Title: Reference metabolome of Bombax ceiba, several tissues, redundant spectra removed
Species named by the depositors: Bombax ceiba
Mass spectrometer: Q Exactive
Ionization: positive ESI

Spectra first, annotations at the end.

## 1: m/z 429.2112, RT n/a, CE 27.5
57.0343 17 C3H5O+
67.0549 19 C5H7+
69.0342 31 C4H5O+
79.0548 18 C6H7+
81.0340 94 C5H5O+
81.0704 19 C6H9+
83.0496 21 C5H7O+
83.0861 21 C6H11+
85.0289 22 C4H5O2+
91.0544 20 C7H7+
95.0496 25 C6H7O+
97.0288 48 C5H5O2+
119.0856 15 C9H11+
147.1165 15 C11H15+
193.1220 63 C12H17O2+
211.1326 100 C12H19O3+
285.1689 18
429.2116 51 C21H33O9+ (precursor)
## 2: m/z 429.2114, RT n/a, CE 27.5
57.0343 13 C3H5O+
67.0550 13 C5H7+
69.0342 23 C4H5O+
79.0547 14 C6H7+
81.0341 79 C5H5O+
81.0705 14 C6H9+
83.0497 16 C5H7O+
83.0861 18 C6H11+
85.0289 20 C4H5O2+
91.0546 16 C7H7+
95.0495 21 C6H7O+
97.0288 44 C5H5O2+
147.1166 14 C11H15+
175.1117 13 C12H15O+
193.1222 63 C12H17O2+
211.1327 100 C12H19O3+
285.1694 21 C15H25O5+
429.2115 66 C21H33O9+ (precursor)
## 3: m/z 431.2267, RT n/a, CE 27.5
57.0343 27 C3H5O+
61.0292 29 C2H5O2+
67.0550 50 C5H7+
69.0342 30 C4H5O+
69.0706 26 C5H9+
79.0548 30 C6H7+
81.0340 32 C5H5O+
81.0704 83 C6H9+
83.0497 26 C5H7O+
85.0289 33 C4H5O2+
91.0547 25 C7H7+
93.0703 59 C7H9+
97.0287 23 C5H5O2+
107.0858 24 C8H11+
149.1325 38 C11H17+
159.1166 23 C12H15+
195.1376 36 C12H19O2+
269.1745 100 C15H25O4+
## 4: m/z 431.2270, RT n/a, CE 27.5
55.0550 26 C4H7+
67.0549 65 C5H7+
69.0342 27 C4H5O+
79.0549 40 C6H7+
81.0342 38 C5H5O+
81.0704 80 C6H9+
83.0497 40 C5H7O+
85.0289 23 C4H5O2+
91.0544 27 C7H7+
93.0703 56 C7H9+
95.0858 25 C7H11+
97.0288 25 C5H5O2+
107.0858 27 C8H11+
129.0545 24 C6H9O3+
149.1326 34 C11H17+
159.1166 29 C12H15+
177.1273 24 C12H17O+
269.1743 100 C15H25O4+
## 5: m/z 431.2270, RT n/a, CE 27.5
57.0342 29 C3H5O+
61.0292 61 C2H5O2+
67.0549 73 C5H7+
69.0342 32 C4H5O+
73.0290 30 C3H5O2+
79.0548 40 C6H7+
81.0341 30 C5H5O+
81.0705 100 C6H9+
85.0289 60 C4H5O2+
91.0394 33 C3H7O3+
93.0703 70 C7H9+
97.0288 48 C5H5O2+
107.0857 33 C8H11+
127.0389 28 C6H7O3+
149.1323 69 C11H17+
159.1167 30 C12H15+
195.1377 50 C12H19O2+
269.1745 93 C15H25O4+
## 6: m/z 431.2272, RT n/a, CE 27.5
57.0342 29 C3H5O+
61.0292 54 C2H5O2+
67.0549 64 C5H7+
69.0342 37 C4H5O+
79.0548 40 C6H7+
81.0340 35 C5H5O+
81.0704 100 C6H9+
85.0289 54 C4H5O2+
91.0394 35 C3H7O3+
91.0546 28 C7H7+
93.0703 57 C7H9+
95.0860 29 C7H11+
97.0287 51 C5H5O2+
107.0858 32 C8H11+
149.1322 47 C11H17+
159.1166 27 C12H15+
195.1378 39 C12H19O2+
269.1745 89 C15H25O4+
## 7: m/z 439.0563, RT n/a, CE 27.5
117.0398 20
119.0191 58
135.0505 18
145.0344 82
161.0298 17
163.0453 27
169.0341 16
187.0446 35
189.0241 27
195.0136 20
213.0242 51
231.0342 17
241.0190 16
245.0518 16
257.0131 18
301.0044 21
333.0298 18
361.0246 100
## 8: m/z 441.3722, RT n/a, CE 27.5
69.0706 34 C5H9+
81.0705 48 C6H9+
93.0703 28 C7H9+
95.0860 58 C7H11+
105.0702 36 C8H9+
107.0858 45 C8H11+
109.1015 43 C8H13+
119.0856 46 C9H11+
121.1012 38 C9H13+
123.1169 23 C9H15+
133.1012 33 C10H13+
135.1169 25 C10H15+
145.1010 27 C11H13+
147.1167 28 C11H15+
159.1167 34 C12H15+
405.3514 23 C30H45+ (2 H2O lost)
423.3613 52
441.3725 100 C30H49O2+ (precursor)
## 9: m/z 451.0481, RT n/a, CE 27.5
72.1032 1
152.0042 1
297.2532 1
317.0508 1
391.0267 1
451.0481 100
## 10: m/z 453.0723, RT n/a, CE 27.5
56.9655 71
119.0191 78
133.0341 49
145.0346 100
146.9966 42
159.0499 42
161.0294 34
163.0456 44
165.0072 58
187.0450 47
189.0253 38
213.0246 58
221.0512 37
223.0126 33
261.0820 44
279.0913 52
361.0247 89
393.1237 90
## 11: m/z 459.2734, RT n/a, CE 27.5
55.0550 69 C4H7+
67.0549 60 C5H7+
79.0548 64 C6H7+
81.0704 43 C6H9+
83.0861 30 C6H11+
91.0547 55 C7H7+
97.1016 55 C7H13+
105.0701 43 C8H9+
117.0700 62 C9H9+
125.0961 49 C8H13O+
129.0698 33 C10H9+
131.0855 52 C10H11+
189.1120 34 C9H17O4+
215.1428 100 C15H19O+
227.1270 36
367.2262 46 C24H31O3+ (C3H8O3 lost)
441.2631 66 C27H37O5+ (H2O lost)
459.2734 92 C27H39O6+ (precursor)
## 12: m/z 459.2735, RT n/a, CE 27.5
55.0551 19 C4H7+
67.0549 23 C5H7+
79.0548 21 C6H7+
81.0341 21 C5H5O+
81.0704 19 C6H9+
91.0547 23 C7H7+
105.0702 21 C8H9+
129.0699 22 C10H9+
141.0697 16 C11H9+
143.0855 20 C11H11+
155.0853 27 C12H11+
167.0854 17 C13H11+
169.1011 23 C13H13+
181.1009 18 C14H13+
349.2153 22
367.2263 35 C24H31O3+ (C3H8O3 lost)
441.2629 100 C27H37O5+ (H2O lost)
459.2731 73 C27H39O6+ (precursor)

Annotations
1 (429.2112): Ion formula C21H33O9+; adduct and structure open. (p = 0.99)
2 (429.2114): Ion formula C21H33O9+; adduct and structure open. (p = 0.99)
3 (431.2267): Ion formula C21H35O9+; adduct and structure open. (p = 0.95)
4 (431.2270): Ion formula C21H35O9+; adduct and structure open. (p = 0.95)
5 (431.2270): Ion formula C21H35O9+; adduct and structure open. (p = 0.95)
6 (431.2272): Ion formula C21H35O9+; adduct and structure open.
7 (439.0563): Not annotated.
8 (441.3722): Ion C30H49O2+, likely [M+H]+ of C30H48O2; structure open. Likely class: Prenol lipids.
Chance of each structure for C30H48O2 [M+H]+: allobetulone, CC1(C)CCC23CCC4(C)C(CCC5C6(C)CCC(=O)C(C)(C)C6CCC54C)C2C1OC3 8%; Canophyllal, CC1C(=O)CCC2C1(C)CCC1C2(C)CCC2(C)C3CC(C)(C)CCC3(C=O)CCC12C 6%; something else 86%
9 (451.0481): Unknown.
10 (453.0723): Unassigned.
11 (459.2734): Ion formula C27H39O6+; adduct and structure open.
12 (459.2735): Ion formula C27H39O6+; adduct and structure open. Likely class: Steroids and steroid derivatives. (p = 0.99)
